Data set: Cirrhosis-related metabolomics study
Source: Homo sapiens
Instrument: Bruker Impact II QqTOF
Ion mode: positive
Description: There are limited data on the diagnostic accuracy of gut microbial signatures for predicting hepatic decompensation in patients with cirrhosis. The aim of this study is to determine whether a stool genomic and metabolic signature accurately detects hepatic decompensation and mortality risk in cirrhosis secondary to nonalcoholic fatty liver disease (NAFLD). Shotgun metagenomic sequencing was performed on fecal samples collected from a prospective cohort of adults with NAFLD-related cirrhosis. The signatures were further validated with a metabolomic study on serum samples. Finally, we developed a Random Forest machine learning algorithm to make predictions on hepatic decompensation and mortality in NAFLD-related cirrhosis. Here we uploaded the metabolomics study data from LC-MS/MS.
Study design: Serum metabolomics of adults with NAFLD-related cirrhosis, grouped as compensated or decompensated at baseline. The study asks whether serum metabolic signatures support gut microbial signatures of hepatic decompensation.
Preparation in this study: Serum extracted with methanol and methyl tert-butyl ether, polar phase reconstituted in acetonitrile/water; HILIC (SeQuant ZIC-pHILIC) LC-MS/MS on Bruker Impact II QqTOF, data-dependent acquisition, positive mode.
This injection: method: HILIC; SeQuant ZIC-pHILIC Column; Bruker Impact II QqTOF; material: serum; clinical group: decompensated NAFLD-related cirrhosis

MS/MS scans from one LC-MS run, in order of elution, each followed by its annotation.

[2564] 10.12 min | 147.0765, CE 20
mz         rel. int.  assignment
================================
84.044     100        C4H6NO+ (CH5NO2 lost)
85.048     4
101.071    5          C4H9N2O+ (CH2O2 lost)
102.055    5          C4H8NO2+ (CH3NO lost)
130.050    38         C5H8NO3+ (NH3 lost)
-> [M+H]+, C5H10N2O3, N=C(O)CCC(N)C(=O)O, Glutamine [level 2]

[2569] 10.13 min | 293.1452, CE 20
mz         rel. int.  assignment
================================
84.044     17         C4H6NO+
101.071    5          C4H9N2O+ (C6H12N2O5 lost)
130.050    68         C5H8NO3+ (C5H13N3O3 lost)
147.077    100        C5H11N2O3+ (C5H10N2O3 lost)
148.080    5
-> Ion formula C10H21N4O6+; adduct and structure open. (p = 1.00)

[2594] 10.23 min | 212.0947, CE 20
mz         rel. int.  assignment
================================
72.081     36         C4H10N+ (C3H8O4S lost)
90.091     29         C4H12NO+ (C3H6O3S lost)
123.012    32         C3H7O3S+ (C4H11NO lost)
212.095    100        C7H18NO4S+ precursor
-> Ion formula C7H18NO4S+; adduct and structure open. Class: Organic sulfonic acids and derivatives. (p = 1.00).
Structure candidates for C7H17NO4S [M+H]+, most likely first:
- C[N+](C)(CCO)CCCS(=O)(=O)[O-], p=0.30
- something else, p=0.70

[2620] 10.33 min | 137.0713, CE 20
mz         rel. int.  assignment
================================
78.034     5          C5H4N+ (C2H5NO lost)
92.049     13         C6H6N+ (CH3NO lost)
93.056     5
94.066     52         C6H8N+ (HNCO lost)
96.045     6          C5H6NO+ (C2H3N lost)
110.061    6          C6H8NO+ (HCN lost)
137.072    100        C7H9N2O+ precursor
-> Ion formula C7H9N2O+; adduct and structure open. (p = 1.00)

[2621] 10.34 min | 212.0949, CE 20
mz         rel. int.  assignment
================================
72.081     29         C4H10N+ (C3H8O4S lost)
76.039     27         C2H6NO2+ (C5H12O2S lost)
88.077     7          C4H10NO+ (C3H8O3S lost)
90.091     19         C4H12NO+ (C3H6O3S lost)
123.012    25         C3H7O3S+ (C4H11NO lost)
168.070    10         C5H14NO3S+ (C2H4O lost)
212.095    100        C7H18NO4S+ precursor
-> Ion formula C7H18NO4S+; adduct and structure open. (p = 1.00).
Structure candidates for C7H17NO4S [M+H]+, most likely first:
- C[N+](C)(CCO)CCCS(=O)(=O)[O-], p=0.30
- something else, p=0.70

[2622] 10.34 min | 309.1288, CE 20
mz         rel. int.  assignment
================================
84.044     30         C4H6NO+
85.028     19         C4H5O2+
97.028     13         C5H5O2+
126.055    39         C6H8NO2+ (C5H13NO6 lost)
130.051    100        C5H8NO3+ (C6H13NO5 lost)
147.077    70         C5H11N2O3+ (C6H10O5 lost)
172.061    17         C7H10NO4+ (C4H11NO4 lost)
189.090    18         C7H13N2O4+ (C4H8O4 lost)
225.086    13         C10H13N2O4+ (CH8O4 lost)
309.128    14         C11H21N2O8+ precursor
-> Ion C11H21N2O8+, likely [M+H]+ of C11H20N2O8; structure open. (p = 0.96).
Structure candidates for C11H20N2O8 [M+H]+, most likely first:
- NC(=O)CCC(NCC1(O)OCC(O)C(O)C1O)C(=O)O, p=0.12
- NC(=O)CCC(NCC(=O)C(O)C(O)C(O)CO)C(=O)O, p=0.10
- NC(=O)CCC(NC(C=O)C(O)C(O)C(O)CO)C(=O)O (in silico), p=0.09
- NC(=O)CCC(NC1OC(CO)C(O)C(O)C1O)C(=O)O, p=0.05
- something else, p=0.64

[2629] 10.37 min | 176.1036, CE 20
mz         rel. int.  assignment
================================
70.065     100        C4H8N+ (C2H6N2O3 lost)
71.068     4
113.071    66         C5H9N2O+ (CH5NO2 lost)
114.055    9          C5H8NO2+ (CH6N2O lost)
114.074    4
115.087    12         C5H11N2O+ (CH3NO2 lost)
116.071    13         C5H10NO2+ (piece *CCCC(N)C(=O)O)
159.077    55         C6H11N2O3+ (NH3 lost)
160.080    4
-> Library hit: Citrulline; C6H13N3O3; [M+H]+; NC(=O)NCCCC(N)C(=O)O.

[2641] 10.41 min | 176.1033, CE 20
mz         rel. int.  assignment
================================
70.065     100        C4H8N+ (C2H6N2O3 lost)
71.069     4
113.071    60         C5H9N2O+ (CH5NO2 lost)
114.056    8          C5H8NO2+ (CH6N2O lost)
115.087    7          C5H11N2O+ (CH3NO2 lost)
116.071    12         C5H10NO2+ (piece *CCCC(N)C(=O)O)
159.077    51         C6H11N2O3+ (NH3 lost)
160.080    5
-> [M+H]+, C6H13N3O3, NC(=O)NCCCC(N)C(=O)O, Citrulline [level 2]

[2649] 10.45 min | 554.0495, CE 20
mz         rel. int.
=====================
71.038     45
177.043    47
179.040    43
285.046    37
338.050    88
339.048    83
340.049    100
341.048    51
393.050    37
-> Unassigned.

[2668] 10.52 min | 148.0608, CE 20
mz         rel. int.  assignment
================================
84.044     100        C4H6NO+ (CH2O2 + H2O lost)
85.048     3
101.071    3
102.055    9          C4H8NO2+ (CH2O2 lost)
130.050    27         C5H8NO3+ (H2O lost)
-> Putatively glutamic acid (C5H9NO4, [M+H]+): OC(=O)CCC(N)C(=O)O Stereochemistry is not determined.

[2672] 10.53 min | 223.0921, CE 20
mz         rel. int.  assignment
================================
85.028     70         C4H5O2+ (C3H10N2O4 lost)
97.028     93         C5H5O2+ (C2H10N2O4 lost)
103.050    33         C3H7N2O2+ (C4H8O4 lost)
144.066    100        C6H10NO3+ (CH5NO3 lost)
-> Ion C7H15N2O6+, likely [M+H]+ of C7H14N2O6; structure open. (p = 0.99).
Structure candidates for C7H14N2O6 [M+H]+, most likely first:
- NC(=O)NC1OC(CO)C(O)C(O)C1O, p=0.39
- something else, p=0.61

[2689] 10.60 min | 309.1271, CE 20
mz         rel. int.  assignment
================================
84.044     27         C4H6NO+
97.028     56         C5H5O2+
130.050    100        C5H8NO3+ (C6H13NO5 lost)
147.077    23         C5H11N2O3+ (C6H10O5 lost)
208.060    35         C10H10NO4+ (CH11NO4 lost)
225.087    30         C10H13N2O4+ (CH8O4 lost)
273.108    97         C11H17N2O6+ (2 H2O lost)
291.119    48         C11H19N2O7+ (H2O lost)
292.101    26         C11H18NO8+ (NH3 lost)
309.130    40         C11H21N2O8+ precursor
-> Ion C11H21N2O8+, likely [M+H]+ of C11H20N2O8; structure open. (p = 0.96).
Structure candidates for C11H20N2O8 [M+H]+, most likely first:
- NC(=O)CCC(NCC(=O)C(O)C(O)C(O)CO)C(=O)O, p=0.45
- NC(=O)CCC(NC(C=O)C(O)C(O)C(O)CO)C(=O)O (in silico), p=0.03
- something else, p=0.52

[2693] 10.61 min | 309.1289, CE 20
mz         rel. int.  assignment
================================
84.044     21         C4H6NO+
97.028     50         C5H5O2+
130.051    100        C5H8NO3+ (C6H13NO5 lost)
147.077    27         C5H11N2O3+ (C6H10O5 lost)
208.061    27         C10H10NO4+ (CH11NO4 lost)
225.087    42         C10H13N2O4+ (CH8O4 lost)
273.109    86         C11H17N2O6+ (2 H2O lost)
291.119    49         C11H19N2O7+ (H2O lost)
292.103    23         C11H18NO8+ (NH3 lost)
309.128    31         C11H21N2O8+ precursor
-> Ion C11H21N2O8+, likely [M+H]+ of C11H20N2O8; structure open. (p = 0.96).
Structure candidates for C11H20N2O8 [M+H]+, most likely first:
- NC(=O)CCC(NCC(=O)C(O)C(O)C(O)CO)C(=O)O, p=0.45
- NC(=O)CCC(NC(C=O)C(O)C(O)C(O)CO)C(=O)O (in silico), p=0.03
- something else, p=0.52

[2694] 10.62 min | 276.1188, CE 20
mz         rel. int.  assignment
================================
84.044     68         C4H6NO+ (C6H12N2O5 lost)
101.071    10         C4H9N2O+ (C6H9NO5 lost)
102.055    5          C4H8NO2+ (C6H10N2O4 lost)
130.050    100        C5H8NO3+ (C5H10N2O3 lost)
131.054    6
147.077    58         C5H11N2O3+ (C5H7NO3 lost)
168.065    6          C8H10NO3+ (C2H8N2O3 lost)
260.113    4
274.103    10
276.119    14         C10H18N3O6+ precursor
-> Ion formula C10H18N3O6+; adduct and structure open. (p = 1.00)

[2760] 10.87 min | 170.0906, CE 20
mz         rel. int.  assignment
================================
81.045     4          C4H5N2+ (C3H7NO2 lost)
83.060     21         C4H7N2+ (C3H5NO2 lost)
95.061     4          C5H7N2+ (C2H5NO2 lost)
96.068     17
97.076     10         C5H9N2+ (C2H3NO2 lost)
109.077    17         C6H9N2+ (CH3NO2 lost)
124.088    100        C6H10N3+ (CH2O2 lost)
125.072    6          C6H9N2O+ (CH3NO lost)
125.091    8
170.093    15         C7H12N3O2+ precursor
-> 1-Methyl-L-histidine, C7H11N3O2, [M+H]+, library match (level 2). SMILES Cn1cnc(CC(N)C(=O)O)c1 The isomer alpha-Methylhistidine (CC(N)(Cc1c[nH]cn1)C(=O)O) fits about as well.

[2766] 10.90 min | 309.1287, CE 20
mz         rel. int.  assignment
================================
81.034     19         C5H5O+
84.044     26         C4H6NO+
97.029     57         C5H5O2+
130.050    100        C5H8NO3+ (C6H13NO5 lost)
142.051    13         C6H8NO3+ (C5H13NO5 lost)
208.061    38         C10H10NO4+ (CH11NO4 lost)
225.087    41         C10H13N2O4+ (CH8O4 lost)
273.108    94         C11H17N2O6+ (2 H2O lost)
291.119    62         C11H19N2O7+ (H2O lost)
309.129    35         C11H21N2O8+ precursor
-> Ion C11H21N2O8+, likely [M+H]+ of C11H20N2O8; structure open. (p = 0.99).
Structure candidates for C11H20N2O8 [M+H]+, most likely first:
- NC(=O)CCC(NCC(=O)C(O)C(O)C(O)CO)C(=O)O, p=0.45
- NC(=O)CCC(NC(C=O)C(O)C(O)C(O)CO)C(=O)O (in silico), p=0.03
- something else, p=0.52

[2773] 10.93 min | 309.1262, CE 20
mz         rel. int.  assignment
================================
84.044     22         C4H6NO+
97.029     66         C5H5O2+
130.051    89         C5H8NO3+ (C6H13NO5 lost)
142.051    16         C6H8NO3+ (C5H13NO5 lost)
147.077    17         C5H11N2O3+ (C6H10O5 lost)
208.061    34         C10H10NO4+ (CH11NO4 lost)
225.088    44         C10H13N2O4+ (CH8O4 lost)
273.108    100        C11H17N2O6+ (2 H2O lost)
291.119    70         C11H19N2O7+ (H2O lost)
309.129    41         C11H21N2O8+ precursor
-> Ion C11H21N2O8+, likely [M+H]+ of C11H20N2O8; structure open. Class: Carboxylic acids and derivatives. (p = 0.99).
Structure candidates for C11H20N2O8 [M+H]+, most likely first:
- NC(=O)CCC(NCC(=O)C(O)C(O)C(O)CO)C(=O)O, p=0.45
- NC(=O)CCC(NC(C=O)C(O)C(O)C(O)CO)C(=O)O (in silico), p=0.03
- something else, p=0.52

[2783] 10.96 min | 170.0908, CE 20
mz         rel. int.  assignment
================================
68.049     4          C4H6N+ (C3H6N2O2 lost)
81.045     4          C4H5N2+ (C3H7NO2 lost)
83.061     18         C4H7N2+ (C3H5NO2 lost)
96.068     22
97.076     11         C5H9N2+ (C2H3NO2 lost)
109.077    16         C6H9N2+ (CH3NO2 lost)
124.088    100        C6H10N3+ (CH2O2 lost)
125.071    5          C6H9N2O+ (CH3NO lost)
125.090    6
170.093    14         C7H12N3O2+ precursor
-> 1-Methyl-L-histidine, C7H11N3O2, [M+H]+, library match (level 2). SMILES Cn1cnc(CC(N)C(=O)O)c1 Alternative with the same formula: alpha-Methylhistidine (CC(N)(Cc1c[nH]cn1)C(=O)O).

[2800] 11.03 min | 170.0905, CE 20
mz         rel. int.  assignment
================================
68.050     4          C4H6N+ (C3H6N2O2 lost)
81.046     5          C4H5N2+ (C3H7NO2 lost)
83.060     23         C4H7N2+ (C3H5NO2 lost)
96.069     21
97.075     9          C5H9N2+ (C2H3NO2 lost)
109.077    16         C6H9N2+ (CH3NO2 lost)
124.087    100        C6H10N3+ (CH2O2 lost)
125.071    6          C6H9N2O+ (CH3NO lost)
125.090    8
170.094    14         C7H12N3O2+ precursor
-> Putatively 1-Methyl-L-histidine (C7H11N3O2, [M+H]+): C(=O)(O)C(N)Cc1cn(C)cn1 Ambiguous: alpha-Methylhistidine (CC(N)(Cc1c[nH]cn1)C(=O)O) fits too.

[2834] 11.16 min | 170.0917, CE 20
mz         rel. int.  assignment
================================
81.045     4          C4H5N2+ (C3H7NO2 lost)
83.061     20         C4H7N2+ (C3H5NO2 lost)
95.060     4          C5H7N2+ (C2H5NO2 lost)
96.069     20
97.076     10         C5H9N2+ (C2H3NO2 lost)
109.076    16         C6H9N2+ (CH3NO2 lost)
124.088    100        C6H10N3+ (CH2O2 lost)
125.071    5          C6H9N2O+ (CH3NO lost)
125.091    6
170.094    16         C7H12N3O2+ precursor
-> C7H11N3O2, seen as [M+H]+. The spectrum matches 1-Methyl-L-histidine, Cn1cnc(CC(N)C(=O)O)c1 (MSI level 2). Could also be alpha-Methylhistidine (CC(N)(Cc1c[nH]cn1)C(=O)O).

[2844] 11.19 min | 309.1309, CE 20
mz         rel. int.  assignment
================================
84.044     21         C4H6NO+
97.028     49         C5H5O2+
130.050    90         C5H8NO3+ (C6H13NO5 lost)
147.078    20         C5H11N2O3+ (C6H10O5 lost)
208.060    30         C10H10NO4+ (CH11NO4 lost)
225.088    42         C10H13N2O4+ (CH8O4 lost)
238.072    19         C11H12NO5+ (H9NO3 lost)
273.108    100        C11H17N2O6+ (2 H2O lost)
291.117    64         C11H19N2O7+ (H2O lost)
309.130    39         C11H21N2O8+ precursor
-> Ion C11H21N2O8+, likely [M+H]+ of C11H20N2O8; structure open. Class: Carboxylic acids and derivatives. (p = 0.96).
Structure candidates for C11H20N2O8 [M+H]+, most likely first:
- NC(=O)CCC(NCC(=O)C(O)C(O)C(O)CO)C(=O)O, p=0.45
- NC(=O)CCC(NC(C=O)C(O)C(O)C(O)CO)C(=O)O (in silico), p=0.03
- something else, p=0.52

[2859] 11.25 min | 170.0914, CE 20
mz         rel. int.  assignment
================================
81.045     4          C4H5N2+ (C3H7NO2 lost)
83.061     16         C4H7N2+ (C3H5NO2 lost)
95.060     3          C5H7N2+ (C2H5NO2 lost)
96.068     21
97.076     7          C5H9N2+ (C2H3NO2 lost)
109.077    18         C6H9N2+ (CH3NO2 lost)
124.088    100        C6H10N3+ (CH2O2 lost)
125.071    5          C6H9N2O+ (CH3NO lost)
125.091    9
170.094    14         C7H12N3O2+ precursor
-> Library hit: 1-Methyl-L-histidine; C7H11N3O2; [M+H]+; Cn1cnc(CC(N)C(=O)O)c1. Could also be alpha-Methylhistidine (CC(N)(Cc1c[nH]cn1)C(=O)O).

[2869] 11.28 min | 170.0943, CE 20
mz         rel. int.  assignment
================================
81.045     4          C4H5N2+ (C3H7NO2 lost)
83.060     19         C4H7N2+ (C3H5NO2 lost)
95.061     4          C5H7N2+ (C2H5NO2 lost)
96.068     20
97.076     9          C5H9N2+ (C2H3NO2 lost)
109.076    17         C6H9N2+ (CH3NO2 lost)
124.088    100        C6H10N3+ (CH2O2 lost)
125.072    7          C6H9N2O+ (CH3NO lost)
125.091    7
170.093    18         C7H12N3O2+ precursor
-> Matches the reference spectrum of 1-Methyl-L-histidine. Formula C7H11N3O2, ion [M+H]+, structure Cn1cnc(CC(N)C(=O)O)c1. Could also be alpha-Methylhistidine (CC(N)(Cc1c[nH]cn1)C(=O)O).

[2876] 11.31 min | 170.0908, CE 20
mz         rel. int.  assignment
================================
81.044     4          C4H5N2+ (C3H7NO2 lost)
83.060     15         C4H7N2+ (C3H5NO2 lost)
95.060     3          C5H7N2+ (C2H5NO2 lost)
96.068     20
97.076     10         C5H9N2+ (C2H3NO2 lost)
109.077    12         C6H9N2+ (CH3NO2 lost)
124.088    100        C6H10N3+ (CH2O2 lost)
125.072    7          C6H9N2O+ (CH3NO lost)
125.090    6
170.092    12         C7H12N3O2+ precursor
-> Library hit: 1-Methyl-L-histidine; C7H11N3O2; [M+H]+; Cn1cnc(CC(N)C(=O)O)c1. Ambiguous: alpha-Methylhistidine (CC(N)(Cc1c[nH]cn1)C(=O)O) fits too.

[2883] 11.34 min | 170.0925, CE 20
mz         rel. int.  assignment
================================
68.050     4          C4H6N+ (C3H6N2O2 lost)
81.044     6          C4H5N2+ (C3H7NO2 lost)
83.061     19         C4H7N2+ (C3H5NO2 lost)
96.068     22
97.076     10         C5H9N2+ (C2H3NO2 lost)
109.076    16         C6H9N2+ (CH3NO2 lost)
124.087    100        C6H10N3+ (CH2O2 lost)
125.071    5          C6H9N2O+ (CH3NO lost)
125.090    5
170.093    15         C7H12N3O2+ precursor
-> C7H11N3O2, seen as [M+H]+. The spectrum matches 1-Methyl-L-histidine, Cn1cnc(CC(N)C(=O)O)c1 (MSI level 2). Alternative with the same formula: alpha-Methylhistidine (CC(N)(Cc1c[nH]cn1)C(=O)O).

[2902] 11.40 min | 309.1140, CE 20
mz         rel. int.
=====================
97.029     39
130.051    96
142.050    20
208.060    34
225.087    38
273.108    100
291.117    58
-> Not annotated.

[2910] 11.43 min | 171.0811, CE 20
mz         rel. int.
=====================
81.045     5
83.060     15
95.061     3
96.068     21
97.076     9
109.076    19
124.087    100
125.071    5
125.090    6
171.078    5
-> No annotation.

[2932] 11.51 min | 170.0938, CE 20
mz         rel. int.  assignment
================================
68.049     6          C4H6N+ (C3H6N2O2 lost)
81.044     5          C4H5N2+ (C3H7NO2 lost)
83.060     23         C4H7N2+ (C3H5NO2 lost)
96.068     26
97.076     13         C5H9N2+ (C2H3NO2 lost)
109.076    21         C6H9N2+ (CH3NO2 lost)
124.087    100        C6H10N3+ (CH2O2 lost)
125.071    8          C6H9N2O+ (CH3NO lost)
125.091    10
170.093    15         C7H12N3O2+ precursor
-> [M+H]+ of 1-Methyl-L-histidine (C7H11N3O2); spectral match. OC(=O)C(N)Cc1cn(C)cn1 Ambiguous: 3-methylhistidine (Cn1cncc1CC(N)C(=O)O) fits too.

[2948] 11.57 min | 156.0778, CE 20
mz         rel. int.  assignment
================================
82.052     13
83.060     13         C4H7N2+ (piece *Cc1c[nH]cn1)
93.045     16         C5H5N2+ (CH5NO2 lost)
98.975     14
110.072    100        C5H8N3+ histidine immonium
116.986    10
156.077    12         C6H10N3O2+ precursor
-> [M+H]+ of C6H9N3O2: histidine, NC(Cc1c[nH]cn1)C(=O)O. (p = 0.91).
Structure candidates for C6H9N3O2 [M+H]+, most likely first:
- histidine, NC(Cc1c[nH]cn1)C(=O)O, p=0.91
- something else, p=0.09

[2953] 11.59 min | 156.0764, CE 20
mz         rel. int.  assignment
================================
82.053     8
83.060     18         C4H7N2+ (piece *Cc1cnc[nH]1)
93.045     10         C5H5N2+ (CH5NO2 lost)
95.059     12         C5H7N2+ (CH3NO2 lost)
98.976     16
110.071    100        C5H8N3+ histidine immonium
111.055    8
111.074    9
156.078    12         C6H10N3O2+ precursor
-> histidine, C6H9N3O2, [M+H]+, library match (level 2). SMILES NC(Cc1cnc[nH]1)C(=O)O

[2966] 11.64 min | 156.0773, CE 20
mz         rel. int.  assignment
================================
82.052     12
83.060     27         C4H7N2+ (piece *Cc1cnc[nH]1)
93.044     23         C5H5N2+ (CH5NO2 lost)
95.060     14         C5H7N2+ (CH3NO2 lost)
98.975     18
110.071    100        C5H8N3+ histidine immonium
156.077    9          C6H10N3O2+ precursor
-> Putatively histidine (C6H9N3O2, [M+H]+): NC(Cc1cnc[nH]1)C(=O)O

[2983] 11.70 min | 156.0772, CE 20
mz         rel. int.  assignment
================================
82.053     12
83.060     25         C4H7N2+ (piece *Cc1cnc[nH]1)
93.045     14         C5H5N2+ (CH5NO2 lost)
95.061     9          C5H7N2+ (CH3NO2 lost)
98.975     17
110.072    100        C5H8N3+ histidine immonium
111.056    6
111.074    6
156.078    11         C6H10N3O2+ precursor
-> Putatively histidine (C6H9N3O2, [M+H]+): O=C(O)C(N)Cc1cnc[nH]1

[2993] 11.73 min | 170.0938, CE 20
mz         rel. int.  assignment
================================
81.045     5          C4H5N2+ (C3H7NO2 lost)
83.060     17         C4H7N2+ (C3H5NO2 lost)
95.060     4          C5H7N2+ (C2H5NO2 lost)
96.068     23
97.075     12         C5H9N2+ (C2H3NO2 lost)
109.076    17         C6H9N2+ (CH3NO2 lost)
124.088    100        C6H10N3+ (CH2O2 lost)
125.071    6          C6H9N2O+ (CH3NO lost)
125.091    9
170.093    16         C7H12N3O2+ precursor
-> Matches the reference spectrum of 1-Methyl-L-histidine. Formula C7H11N3O2, ion [M+H]+, structure Cn1cnc(CC(N)C(=O)O)c1. Could also be alpha-Methylhistidine (CC(N)(Cc1c[nH]cn1)C(=O)O).

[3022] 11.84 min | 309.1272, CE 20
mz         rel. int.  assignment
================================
97.028     52         C5H5O2+
130.051    100        C5H8NO3+ (C6H13NO5 lost)
225.086    83         C10H13N2O4+ (CH8O4 lost)
273.108    93         C11H17N2O6+ (2 H2O lost)
291.119    62         C11H19N2O7+ (H2O lost)
309.131    63         C11H21N2O8+ precursor
-> Ion C11H21N2O8+, likely [M+H]+ of C11H20N2O8; structure open. (p = 0.97).
Structure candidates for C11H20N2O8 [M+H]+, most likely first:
- NC(=O)CCC(N)C(=O)OC(C=O)C(O)C(O)C(O)CO, p=0.06
- NC(CCC(=O)NC(C=O)C(O)C(O)C(O)CO)C(=O)O, p=0.04
- something else, p=0.90

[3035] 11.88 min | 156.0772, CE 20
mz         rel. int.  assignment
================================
82.053     12
83.060     23         C4H7N2+ (piece *Cc1cnc[nH]1)
93.045     12         C5H5N2+ (CH5NO2 lost)
95.060     10         C5H7N2+ (CH3NO2 lost)
98.975     6
110.072    100        C5H8N3+ histidine immonium
111.056    5
111.075    7
156.077    6          C6H10N3O2+ precursor
-> [M+H]+ of histidine (C6H9N3O2); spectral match. NC(Cc1cnc[nH]1)C(=O)O

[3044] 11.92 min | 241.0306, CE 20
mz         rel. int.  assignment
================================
74.006     38         C2H4NS+ (C4H9NO4S lost)
74.023     52         C2H4NO2+ (C4H9NO2S2 lost)
120.012    100        C3H6NO2S+ (C3H7NO2S lost)
122.028    43         C3H8NO2S+ (C3H5NO2S lost)
151.984    63         C3H6NO2S2+ (C3H7NO2 lost)
-> Neutral formula C6H12N2O4S2 ([M+H]+); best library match Cystine, SMILES NC(CSSCC(N)C(=O)O)C(=O)O.

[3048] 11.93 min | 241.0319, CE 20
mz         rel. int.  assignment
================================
74.006     31         C2H4NS+ (C4H9NO4S lost)
74.024     67         C2H4NO2+ (C4H9NO2S2 lost)
98.975     18
120.012    100        C3H6NO2S+ (C3H7NO2S lost)
122.028    32         C3H8NO2S+ (C3H5NO2S lost)
151.984    64         C3H6NO2S2+ (C3H7NO2 lost)
241.031    22         C6H13N2O4S2+ precursor
-> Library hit: Cystine; C6H12N2O4S2; [M+H]+; O=C(O)C(N)CSSCC(N)C(=O)O. Regioisomers cannot be ruled out by MS2.

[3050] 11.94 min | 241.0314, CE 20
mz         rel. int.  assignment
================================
74.005     36         C2H4NS+ (C4H9NO4S lost)
74.023     82         C2H4NO2+ (C4H9NO2S2 lost)
120.012    100        C3H6NO2S+ (C3H7NO2S lost)
122.028    56         C3H8NO2S+ (C3H5NO2S lost)
151.984    90         C3H6NO2S2+ (C3H7NO2 lost)
241.031    15         C6H13N2O4S2+ precursor
-> Cystine, C6H12N2O4S2, [M+H]+, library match (level 2). SMILES NC(CSSCC(N)C(=O)O)C(=O)O
